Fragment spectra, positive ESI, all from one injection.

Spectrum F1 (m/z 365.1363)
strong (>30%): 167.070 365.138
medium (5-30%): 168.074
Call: Ion formula C20H22NaO5+; adduct and structure open. Another ion of the same compound would help confirm this. It comes off at 0.8 min.
Fragment ions: 167.070 C9H11O3+ | 365.138 precursor

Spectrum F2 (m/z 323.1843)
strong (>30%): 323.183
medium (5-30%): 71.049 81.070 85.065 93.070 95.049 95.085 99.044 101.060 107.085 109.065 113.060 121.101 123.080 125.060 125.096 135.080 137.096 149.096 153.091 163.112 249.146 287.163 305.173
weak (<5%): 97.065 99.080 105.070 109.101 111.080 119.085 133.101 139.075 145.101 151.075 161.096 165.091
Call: Ion formula C18H27O5+; adduct and structure open. It comes off at 2.6 min.
Fragment ions: 71.049 C4H7O+ | 81.070 C6H9+ | 85.065 C5H9O+ | 93.070 C7H9+ | 95.049 C6H7O+ | 95.085 C7H11+ | 97.065 C6H9O+ | 99.044 C5H7O2+ | 99.080 C6H11O+ | 101.060 C5H9O2+ | 105.070 C8H9+ | 107.085 C8H11+ | 109.065 C7H9O+ | 109.101 C8H13+ | 111.080 C7H11O+ | 113.060 C6H9O2+ | 119.085 C9H11+ | 121.101 C9H13+ | 125.060 C7H9O2+ | 125.096 C8H13O+ | 133.101 C10H13+ | 135.080 C9H11O+ | 137.096 C9H13O+ | 139.075 C8H11O2+ | 145.101 C11H13+ | 149.096 C10H13O+ | 151.075 C9H11O2+ | 153.091 C9H13O2+ | 161.096 C11H13O+ | 163.112 C11H15O+ | 165.091 C10H13O2+ | 287.163 C18H23O3+ (2 H2O lost) | 305.173 C18H25O4+ (H2O lost) | 323.183 precursor

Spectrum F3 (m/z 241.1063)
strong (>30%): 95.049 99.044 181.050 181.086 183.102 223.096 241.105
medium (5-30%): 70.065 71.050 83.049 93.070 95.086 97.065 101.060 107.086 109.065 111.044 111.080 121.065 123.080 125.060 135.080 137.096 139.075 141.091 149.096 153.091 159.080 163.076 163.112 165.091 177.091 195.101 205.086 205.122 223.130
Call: Level 4: C12H17O5+. It comes off at 1.6 min.
Fragment ions: 71.050 C4H7O+ | 83.049 C5H7O+ | 93.070 C7H9+ | 95.049 C6H7O+ | 95.086 C7H11+ | 97.065 C6H9O+ | 99.044 C5H7O2+ | 101.060 C5H9O2+ | 107.086 C8H11+ | 109.065 C7H9O+ | 111.044 C6H7O2+ | 111.080 C7H11O+ | 121.065 C8H9O+ | 125.060 C7H9O2+ | 135.080 C9H11O+ | 137.096 C9H13O+ | 139.075 C8H11O2+ | 141.091 C8H13O2+ | 149.096 C10H13O+ (C2H4O4 lost) | 153.091 C9H13O2+ (C3H4O3 lost) | 159.080 C11H11O+ (CH6O4 lost) | 163.076 C10H11O2+ (C2H6O3 lost) | 163.112 C11H15O+ (CH2O4 lost) | 165.091 C10H13O2+ (C2H4O3 lost) | 177.091 C11H13O2+ (CH2O2 + H2O lost) | 181.050 C9H9O4+ (C3H8O lost) | 181.086 C10H13O3+ (C2H4O2 lost) | 183.102 C10H15O3+ (C2H2O2 lost) | 195.101 C11H15O3+ (CH2O2 lost) | 205.086 C12H13O3+ (2 H2O lost) | 223.096 C12H15O4+ (H2O lost) | 241.105 precursor

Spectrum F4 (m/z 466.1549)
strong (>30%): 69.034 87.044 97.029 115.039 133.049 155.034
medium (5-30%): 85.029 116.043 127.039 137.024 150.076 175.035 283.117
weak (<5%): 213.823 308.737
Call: Ion formula C18H28NO13+; adduct and structure open. It comes off at 1.1 min.
Fragment ions: 69.034 C4H5O+ | 85.029 C4H5O2+ | 87.044 C4H7O2+ | 97.029 C5H5O2+ | 115.039 C5H7O3+ | 127.039 C6H7O3+ | 133.049 C5H9O4+ | 137.024 C7H5O3+ | 150.076 C5H12NO4+ | 155.034 C7H7O4+ | 283.117 C14H19O6+

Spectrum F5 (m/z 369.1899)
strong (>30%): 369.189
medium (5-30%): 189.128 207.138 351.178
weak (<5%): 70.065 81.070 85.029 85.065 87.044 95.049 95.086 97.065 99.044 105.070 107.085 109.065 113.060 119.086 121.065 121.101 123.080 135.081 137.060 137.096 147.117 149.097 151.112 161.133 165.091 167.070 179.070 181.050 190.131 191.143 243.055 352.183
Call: Formula C19H28O7 ([M+H]+), rings plus double bonds: 6. No structure assigned. It comes off at 1.9 min.
Fragment ions: 81.070 C6H9+ | 85.029 C4H5O2+ | 85.065 C5H9O+ | 87.044 C4H7O2+ | 95.049 C6H7O+ | 95.086 C7H11+ | 97.065 C6H9O+ | 99.044 C5H7O2+ | 105.070 C8H9+ | 107.085 C8H11+ | 109.065 C7H9O+ | 113.060 C6H9O2+ | 119.086 C9H11+ | 121.065 C8H9O+ | 121.101 C9H13+ | 135.081 C9H11O+ | 137.060 C8H9O2+ | 137.096 C9H13O+ | 147.117 C11H15+ | 149.097 C10H13O+ | 151.112 C10H15O+ | 161.133 C12H17+ | 165.091 C10H13O2+ | 167.070 C9H11O3+ | 179.070 C10H11O3+ | 181.050 C9H9O4+ | 189.128 C13H17O+ | 191.143 C13H19O+ | 207.138 C13H19O2+ | 351.178 C19H27O6+ (H2O lost) | 369.189 precursor

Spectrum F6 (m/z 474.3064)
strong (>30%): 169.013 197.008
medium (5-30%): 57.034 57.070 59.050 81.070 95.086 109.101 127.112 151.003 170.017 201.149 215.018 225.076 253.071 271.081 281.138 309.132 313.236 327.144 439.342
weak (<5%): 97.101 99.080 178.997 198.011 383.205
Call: C24H44NO8+; most likely C24H40O8 as [M+NH4]+. No structure assigned. Likely class: Carboxylic acids and derivatives. It comes off at 5.2 min.
Candidates for C24H40O8 [M+NH4]+, with the chance of each: 0.14 CC(C)COC(=O)C1C(C(=O)OCC(C)C)C(C(=O)OCC(C)C)C1C(=O)OCC(C)C | 0.05 CCCCOC(=O)C1C(C(=O)OCCCC)C(C(=O)OCCCC)C1C(=O)OCCCC (in silico) | 0.81 something else
Fragment ions: 57.034 C3H5O+ | 57.070 C4H9+ | 59.050 C3H7O+ | 81.070 C6H9+ | 95.086 C7H11+ | 97.101 C7H13+ | 99.080 C6H11O+ | 109.101 C8H13+ | 127.112 C8H15O+ | 169.013 C7H5O5+ | 197.008 C8H5O6+ | 201.149 C11H21O3+ | 215.018 C8H7O7+ | 225.076 C11H13O5+ | 253.071 C12H13O6+ | 313.236 C18H33O4+

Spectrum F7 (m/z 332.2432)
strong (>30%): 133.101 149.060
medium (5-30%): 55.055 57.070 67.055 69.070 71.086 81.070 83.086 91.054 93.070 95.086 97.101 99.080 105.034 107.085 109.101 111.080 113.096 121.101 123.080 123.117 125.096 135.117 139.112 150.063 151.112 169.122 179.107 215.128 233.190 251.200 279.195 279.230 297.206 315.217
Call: Ion formula probably C17H34NO5+. It comes off at 3.5 min.
Fragment ions: 55.055 C4H7+ | 57.070 C4H9+ | 67.055 C5H7+ | 69.070 C5H9+ | 71.086 C5H11+ | 81.070 C6H9+ | 83.086 C6H11+ | 91.054 C7H7+ | 93.070 C7H9+ | 95.086 C7H11+ | 97.101 C7H13+ | 99.080 C6H11O+ | 105.034 C7H5O+ | 107.085 C8H11+ | 109.101 C8H13+ | 111.080 C7H11O+ | 113.096 C7H13O+ | 121.101 C9H13+ | 123.117 C9H15+ | 125.096 C8H13O+ | 133.101 C10H13+ | 135.117 C10H15+ | 139.112 C9H15O+ | 149.060 C9H9O2+ | 151.112 C10H15O+ | 169.122 C10H17O2+ | 179.107 C11H15O2+ | 215.128 C11H19O4+ | 233.190 C16H25O+ (CH9NO4 lost) | 251.200 C16H27O2+ (CH7NO3 lost) | 279.195 C17H27O3+ (2 H2O + NH3 lost) | 297.206 C17H29O4+ (H2O + NH3 lost) | 315.217 C17H31O5+ (NH3 lost)

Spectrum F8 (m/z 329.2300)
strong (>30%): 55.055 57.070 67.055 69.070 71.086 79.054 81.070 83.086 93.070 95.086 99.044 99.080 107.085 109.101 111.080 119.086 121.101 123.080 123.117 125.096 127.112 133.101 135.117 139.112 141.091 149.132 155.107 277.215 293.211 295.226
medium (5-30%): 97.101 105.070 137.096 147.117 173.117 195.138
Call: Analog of FA 18:3;O; mass difference +34.0055, +H2O2. 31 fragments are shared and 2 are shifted. Formula C18H32O5, [M+H]+. The formula is firmer than the structure. It comes off at 3.7 min.
Fragment ions: 55.055 C4H7+ | 57.070 C4H9+ | 67.055 C5H7+ | 69.070 C5H9+ | 71.086 C5H11+ | 79.054 C6H7+ | 81.070 C6H9+ | 83.086 C6H11+ | 93.070 C7H9+ | 95.086 C7H11+ | 97.101 C7H13+ | 99.080 C6H11O+ | 105.070 C8H9+ | 107.085 C8H11+ | 109.101 C8H13+ | 119.086 C9H11+ | 121.101 C9H13+ | 123.117 C9H15+ | 125.096 C8H13O+ | 133.101 C10H13+ | 135.117 C10H15+ | 137.096 C9H13O+ | 141.091 C8H13O2+ | 147.117 C11H15+ | 149.132 C11H17+ | 155.107 C9H15O2+ | 195.138 C12H19O2+

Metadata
Species: Homo sapiens
Instrument: Q Exactive
Run details: extract: ethanol-water (9:1); material: arm skin swab; method: C18 reverse phase, positive ESI, Q Exactive
Tags: SEED, untargeted metabolomics, fecal
